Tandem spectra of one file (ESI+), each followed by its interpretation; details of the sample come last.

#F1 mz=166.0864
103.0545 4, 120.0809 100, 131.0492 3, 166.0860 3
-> Best structure, with high confidence: Phenylalanine, NC(Cc1ccccc1)C(=O)O (C9H11NO2, [M+H]+).
Annotated peaks: m/z 166.0860 C9H12NO2+ precursor; m/z 120.0809 C8H10N+ phenylalanine immonium
Ranked candidates for C9H11NO2 [M+H]+: 0.94 Phenylalanine, NC(Cc1ccccc1)C(=O)O; 0.06 other

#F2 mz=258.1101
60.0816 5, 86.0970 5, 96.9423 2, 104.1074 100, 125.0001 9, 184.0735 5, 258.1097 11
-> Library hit: Glycero-3-phosphocholine; C8H20NO6P; [M+H]+; C[N+](C)(C)CCOP(=O)([O-])OCC(O)CO.
Annotated peaks: m/z 258.1097 C8H21NO6P+ precursor; m/z 184.0735 C5H15NO4P+ (C3H6O2 lost); m/z 125.0001 C2H6O4P+; m/z 104.1074 C5H14NO+; m/z 86.0970 C5H12N+; m/z 60.0816 C3H10N+

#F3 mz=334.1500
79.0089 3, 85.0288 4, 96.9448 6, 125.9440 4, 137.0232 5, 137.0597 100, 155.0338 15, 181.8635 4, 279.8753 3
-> The ion is C14H24NO8+.
Annotated peaks: m/z 155.0338 C7H7O4+; m/z 137.0597 C8H9O2+; m/z 137.0232 C7H5O3+

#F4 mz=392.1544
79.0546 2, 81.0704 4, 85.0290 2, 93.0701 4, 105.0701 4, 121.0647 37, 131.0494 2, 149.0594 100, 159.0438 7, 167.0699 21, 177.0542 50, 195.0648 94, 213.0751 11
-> Putatively Geniposidic acid (C16H22O10, [M+NH4]+): O=C(O)C1=COC(OC2OC(CO)C(O)C(O)C2O)C2C(CO)=CCC12 Stereochemistry is not determined.
Annotated peaks: m/z 195.0648 C10H11O4+; m/z 177.0542 C10H9O3+; m/z 167.0699 C9H11O3+; m/z 159.0438 C10H7O2+; m/z 149.0594 C9H9O2+; m/z 121.0647 C8H9O+; m/z 105.0701 C8H9+; m/z 93.0701 C7H9+; m/z 85.0290 C4H5O2+; m/z 81.0704 C6H9+

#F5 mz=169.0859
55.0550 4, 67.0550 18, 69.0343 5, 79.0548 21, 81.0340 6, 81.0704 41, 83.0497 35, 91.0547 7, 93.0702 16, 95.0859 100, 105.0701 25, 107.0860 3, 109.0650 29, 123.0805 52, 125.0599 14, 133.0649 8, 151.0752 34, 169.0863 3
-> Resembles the [M+H]+ spectrum of Terrein (CCCC1CC(=O)C(=O)C1=O, m/z 155.0703); the precursor differs by +CH2. That gives C9H12O3 ([M+H]+). Suggests one more CH2 (methylated form or homolog). The formula is firmer than the structure.
Annotated peaks: m/z 169.0863 C9H13O3+ precursor; m/z 151.0752 C9H11O2+ (H2O lost); m/z 133.0649 C9H9O+ (2 H2O lost); m/z 125.0599 C7H9O2+ (C2H4O lost); m/z 123.0805 C8H11O+ (CH2O2 lost); m/z 109.0650 C7H9O+ (C2H4O2 lost); m/z 107.0860 C8H11+ (CH2O3 lost); m/z 105.0701 C8H9+ (CH2O2 + H2O lost); m/z 95.0859 C7H11+ (C2H2O3 lost); m/z 93.0702 C7H9+ (C2H4O3 lost); m/z 91.0547 C7H7+ (C2H6O3 lost); m/z 83.0497 C5H7O+ (C4H6O2 lost); m/z 81.0704 C6H9+ (C3H4O3 lost); m/z 81.0340 C5H5O+ (C4H8O2 lost); m/z 79.0548 C6H7+ (C3H6O3 lost); m/z 69.0343 C4H5O+; m/z 67.0550 C5H7+; m/z 55.0550 C4H7+

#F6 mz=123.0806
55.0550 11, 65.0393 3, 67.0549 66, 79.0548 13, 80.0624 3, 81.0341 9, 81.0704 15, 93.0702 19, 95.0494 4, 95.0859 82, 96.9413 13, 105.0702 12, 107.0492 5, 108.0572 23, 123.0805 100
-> The ion is C8H11O+. May be an in-source fragment of F5.
Annotated peaks: m/z 123.0805 C8H11O+ precursor; m/z 108.0572 C7H8O+•; m/z 107.0492 C7H7O+ (CH4 lost); m/z 105.0702 C8H9+ (H2O lost); m/z 95.0859 C7H11+ (CO lost); m/z 95.0494 C6H7O+ (C2H4 lost); m/z 93.0702 C7H9+ (CH2O lost); m/z 81.0704 C6H9+ (C2H2O lost); m/z 81.0341 C5H5O+ (C3H6 lost); m/z 79.0548 C6H7+ (C2H4O lost); m/z 67.0549 C5H7+ (C3H4O lost); m/z 55.0550 C4H7+ (C4H4O lost)

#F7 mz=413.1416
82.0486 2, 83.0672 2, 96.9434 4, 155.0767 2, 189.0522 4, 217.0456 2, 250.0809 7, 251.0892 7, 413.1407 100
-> C17H26NaO10+; most likely C17H26O10 as [M+Na]+. No structure assigned. Another ion of the same compound would help confirm this.
Annotated peaks: m/z 413.1407 C17H26NaO10+ precursor; m/z 251.0892 C11H16NaO5+; m/z 250.0809 C11H15NaO5+•; m/z 189.0522 C9H10NaO3+

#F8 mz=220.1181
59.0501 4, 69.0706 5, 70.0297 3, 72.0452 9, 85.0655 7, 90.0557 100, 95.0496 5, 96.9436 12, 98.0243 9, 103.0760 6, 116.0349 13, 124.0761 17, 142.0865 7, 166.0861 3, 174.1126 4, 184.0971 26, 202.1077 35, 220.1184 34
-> Level 2: pantothenic acid | C9H17NO5 | [M+H]+ | CC(C)(CO)C(O)C(=O)NCCC(=O)O.
Annotated peaks: m/z 220.1184 C9H18NO5+ precursor; m/z 202.1077 C9H16NO4+ (H2O lost); m/z 184.0971 C9H14NO3+ (2 H2O lost); m/z 174.1126 C8H16NO3+ (CH2O2 lost); m/z 166.0861 C9H12NO2+ (3 H2O lost); m/z 142.0865 C7H12NO2+ (C2H6O3 lost); m/z 124.0761 C7H10NO+ (C2H8O4 lost); m/z 116.0349 C4H6NO3+ (*C(=O)NCCC(=O)O); m/z 103.0760 C5H11O2+ (*C(O)C(C)(C)CO); m/z 98.0243 C4H4NO2+; m/z 95.0496 C6H7O+; m/z 90.0557 C3H8NO2+; m/z 85.0655 C5H9O+; m/z 72.0452 C3H6NO+; m/z 70.0297 C3H4NO+; m/z 69.0706 C5H9+; m/z 59.0501 C3H7O+

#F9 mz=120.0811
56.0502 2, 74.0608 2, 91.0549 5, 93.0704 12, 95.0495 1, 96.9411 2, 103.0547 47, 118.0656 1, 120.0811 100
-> The ion is C8H10N+.
Annotated peaks: m/z 120.0811 C8H10N+ precursor; m/z 103.0547 C8H7+ (NH3 lost); m/z 93.0704 C7H9+ (HCN lost); m/z 91.0549 C7H7+ (CH3N lost); m/z 56.0502 C3H6N+ (C5H4 lost)

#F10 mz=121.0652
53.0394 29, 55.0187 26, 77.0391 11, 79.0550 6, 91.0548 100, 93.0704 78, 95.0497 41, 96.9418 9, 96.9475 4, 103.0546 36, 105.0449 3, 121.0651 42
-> The ion is C8H9O+. Co-elutes with F4, which gives this ion as a fragment: possibly formed in the source.
Annotated peaks: m/z 121.0651 C8H9O+ precursor; m/z 103.0546 C8H7+ (H2O lost); m/z 95.0497 C6H7O+ (C2H2 lost); m/z 93.0704 C7H9+ (CO lost); m/z 91.0548 C7H7+ (CH2O lost); m/z 79.0550 C6H7+ (C2H2O lost); m/z 77.0391 C6H5+ (C2H4O lost); m/z 55.0187 C3H3O+ (C5H6 lost); m/z 53.0394 C4H5+ (C4H4O lost)

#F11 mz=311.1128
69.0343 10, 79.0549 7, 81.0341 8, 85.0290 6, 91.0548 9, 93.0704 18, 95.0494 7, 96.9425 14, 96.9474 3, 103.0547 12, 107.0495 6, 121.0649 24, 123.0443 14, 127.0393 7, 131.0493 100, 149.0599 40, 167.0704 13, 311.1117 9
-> The ion is C15H19O7+.
Annotated peaks: m/z 311.1117 C15H19O7+ precursor; m/z 167.0704 C9H11O3+; m/z 149.0599 C9H9O2+; m/z 131.0493 C9H7O+; m/z 127.0393 C6H7O3+; m/z 123.0443 C7H7O2+; m/z 121.0649 C8H9O+; m/z 107.0495 C7H7O+; m/z 103.0547 C8H7+; m/z 95.0494 C6H7O+; m/z 93.0704 C7H9+; m/z 91.0548 C7H7+; m/z 85.0290 C4H5O2+; m/z 81.0341 C5H5O+; m/z 79.0549 C6H7+; m/z 69.0343 C4H5O+

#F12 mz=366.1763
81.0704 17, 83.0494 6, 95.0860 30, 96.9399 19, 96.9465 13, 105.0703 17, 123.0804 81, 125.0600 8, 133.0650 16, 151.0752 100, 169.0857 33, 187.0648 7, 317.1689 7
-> C15H28NO9+; most likely C15H24O9 as [M+NH4]+. No structure assigned. Class: Prenol lipids.
Annotated peaks: m/z 169.0857 C9H13O3+; m/z 151.0752 C9H11O2+; m/z 133.0650 C9H9O+; m/z 125.0600 C7H9O2+; m/z 123.0804 C8H11O+; m/z 105.0703 C8H9+; m/z 95.0860 C7H11+; m/z 83.0494 C5H7O+; m/z 81.0704 C6H9+
Ranked candidates for C15H24O9 [M+NH4]+: 0.23 Ajugol, CC1(O)CC(O)C2C=COC(OC3OC(CO)C(O)C(O)C3O)C21; 0.09 CC1=COC(OC2OC(CO)C(O)C(O)C2O)C2C(O)CC(O)C12; 0.06 CC1CC(O)C2(O)C=COC(OC3OC(CO)C(O)C(O)C3O)C12; 0.04 OCC1=CCC2(O)CCOC(OC3OC(CO)C(O)C(O)C3O)C12; 0.58 other

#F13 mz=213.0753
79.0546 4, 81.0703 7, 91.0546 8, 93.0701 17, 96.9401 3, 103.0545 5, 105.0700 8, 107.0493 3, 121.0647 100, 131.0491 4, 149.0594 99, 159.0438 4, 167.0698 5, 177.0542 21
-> C10H13O5+; most likely C10H12O5 as [M+H]+. No structure assigned.
Annotated peaks: m/z 177.0542 C10H9O3+ (2 H2O lost); m/z 167.0698 C9H11O3+ (CH2O2 lost); m/z 159.0438 C10H7O2+ (3 H2O lost); m/z 149.0594 C9H9O2+ (CH2O2 + H2O lost); m/z 131.0491 C9H7O+ (CH6O4 lost); m/z 121.0647 C8H9O+ (C2H4O4 lost); m/z 105.0700 C8H9+; m/z 103.0545 C8H7+; m/z 93.0701 C7H9+; m/z 91.0546 C7H7+; m/z 81.0703 C6H9+

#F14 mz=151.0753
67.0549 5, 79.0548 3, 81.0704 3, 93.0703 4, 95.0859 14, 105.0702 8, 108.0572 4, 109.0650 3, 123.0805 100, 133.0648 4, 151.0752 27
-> The ion is C9H11O2+. Possibly an in-source product of F12.
Annotated peaks: m/z 151.0752 C9H11O2+ precursor; m/z 123.0805 C8H11O+ (CO lost); m/z 105.0702 C8H9+ (CH2O2 lost); m/z 95.0859 C7H11+ (C2O2 lost); m/z 67.0549 C5H7+ (C4H4O2 lost)

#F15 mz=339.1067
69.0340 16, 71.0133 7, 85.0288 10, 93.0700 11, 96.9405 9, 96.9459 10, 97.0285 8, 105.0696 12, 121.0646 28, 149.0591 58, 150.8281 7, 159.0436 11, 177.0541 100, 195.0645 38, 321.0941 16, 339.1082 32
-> The ion is C16H19O8+.
Annotated peaks: m/z 339.1082 C16H19O8+ precursor; m/z 195.0645 C10H11O4+; m/z 177.0541 C10H9O3+; m/z 159.0436 C10H7O2+; m/z 149.0591 C9H9O2+; m/z 121.0646 C8H9O+; m/z 105.0696 C8H9+; m/z 97.0285 C5H5O2+; m/z 93.0700 C7H9+; m/z 85.0288 C4H5O2+; m/z 71.0133 C3H3O2+; m/z 69.0340 C4H5O+

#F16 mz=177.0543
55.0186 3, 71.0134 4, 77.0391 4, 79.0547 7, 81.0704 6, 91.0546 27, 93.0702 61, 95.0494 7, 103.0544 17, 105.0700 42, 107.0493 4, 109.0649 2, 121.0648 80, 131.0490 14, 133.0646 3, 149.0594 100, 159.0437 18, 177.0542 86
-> The ion is C10H9O3+. May be an in-source fragment of F13.
Annotated peaks: m/z 177.0542 C10H9O3+ precursor; m/z 159.0437 C10H7O2+ (H2O lost); m/z 149.0594 C9H9O2+ (CO lost); m/z 131.0490 C9H7O+ (CH2O2 lost); m/z 121.0648 C8H9O+ (C2O2 lost); m/z 107.0493 C7H7O+ (C3H2O2 lost); m/z 105.0700 C8H9+ (C2O3 lost); m/z 103.0544 C8H7+ (C2H2O3 lost); m/z 95.0494 C6H7O+ (C4H2O2 lost); m/z 93.0702 C7H9+ (C3O3 lost); m/z 91.0546 C7H7+ (C3H2O3 lost); m/z 79.0547 C6H7+ (C4H2O3 lost); m/z 71.0134 C3H3O2+

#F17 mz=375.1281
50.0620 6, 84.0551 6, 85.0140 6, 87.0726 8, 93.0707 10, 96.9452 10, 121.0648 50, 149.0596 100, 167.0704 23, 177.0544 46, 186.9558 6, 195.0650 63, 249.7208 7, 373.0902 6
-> C16H23O10+; most likely C16H22O10 as [M+H]+. No structure assigned.
Annotated peaks: m/z 195.0650 C10H11O4+; m/z 177.0544 C10H9O3+; m/z 167.0704 C9H11O3+; m/z 149.0596 C9H9O2+; m/z 121.0648 C8H9O+; m/z 93.0707 C7H9+
Ranked candidates for C16H22O10 [M+H]+: 0.23 Geniposidic acid, O=C(O)C1=COC(OC2OC(CO)C(O)C(O)C2O)C2C(CO)=CCC12; 0.07 Swertiamarin, C=CC1C(OC2OC(CO)C(O)C(O)C2O)OC=C2C(=O)OCCC21O; 0.70 other

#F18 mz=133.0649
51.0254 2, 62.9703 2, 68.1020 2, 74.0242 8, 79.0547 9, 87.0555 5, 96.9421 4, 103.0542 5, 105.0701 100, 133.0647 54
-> The ion is C9H9O+.
Annotated peaks: m/z 133.0647 C9H9O+ precursor; m/z 105.0701 C8H9+ (CO lost); m/z 103.0542 C8H7+ (CH2O lost); m/z 79.0547 C6H7+ (C3H2O lost)

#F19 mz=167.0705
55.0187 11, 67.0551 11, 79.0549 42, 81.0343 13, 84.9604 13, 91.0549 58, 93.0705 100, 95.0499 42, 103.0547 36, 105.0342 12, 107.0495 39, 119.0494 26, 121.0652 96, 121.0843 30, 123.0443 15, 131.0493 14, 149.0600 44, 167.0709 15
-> The ion is C9H11O3+.
Annotated peaks: m/z 167.0709 C9H11O3+ precursor; m/z 149.0600 C9H9O2+ (H2O lost); m/z 131.0493 C9H7O+ (2 H2O lost); m/z 123.0443 C7H7O2+ (C2H4O lost); m/z 121.0652 C8H9O+ (CH2O2 lost); m/z 119.0494 C8H7O+ (CH4O2 lost); m/z 107.0495 C7H7O+ (C2H4O2 lost); m/z 105.0342 C7H5O+ (C2H6O2 lost); m/z 103.0547 C8H7+ (CH2O2 + H2O lost); m/z 95.0499 C6H7O+ (C3H4O2 lost); m/z 93.0705 C7H9+ (C2H2O3 lost); m/z 91.0549 C7H7+ (C2H4O3 lost); m/z 81.0343 C5H5O+ (C4H6O2 lost); m/z 79.0549 C6H7+ (C3H4O3 lost); m/z 67.0551 C5H7+; m/z 55.0187 C3H3O+

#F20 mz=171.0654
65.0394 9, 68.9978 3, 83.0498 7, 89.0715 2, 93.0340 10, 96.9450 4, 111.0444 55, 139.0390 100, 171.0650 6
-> C8H11O4+; most likely C8H10O4 as [M+H]+. No structure assigned.
Annotated peaks: m/z 171.0650 C8H11O4+ precursor; m/z 139.0390 C7H7O3+ (CH4O lost); m/z 111.0444 C6H7O2+ (C2H4O2 lost); m/z 93.0340 C6H5O+ (C2H6O3 lost); m/z 83.0498 C5H7O+ (C3H4O3 lost); m/z 65.0394 C5H5+
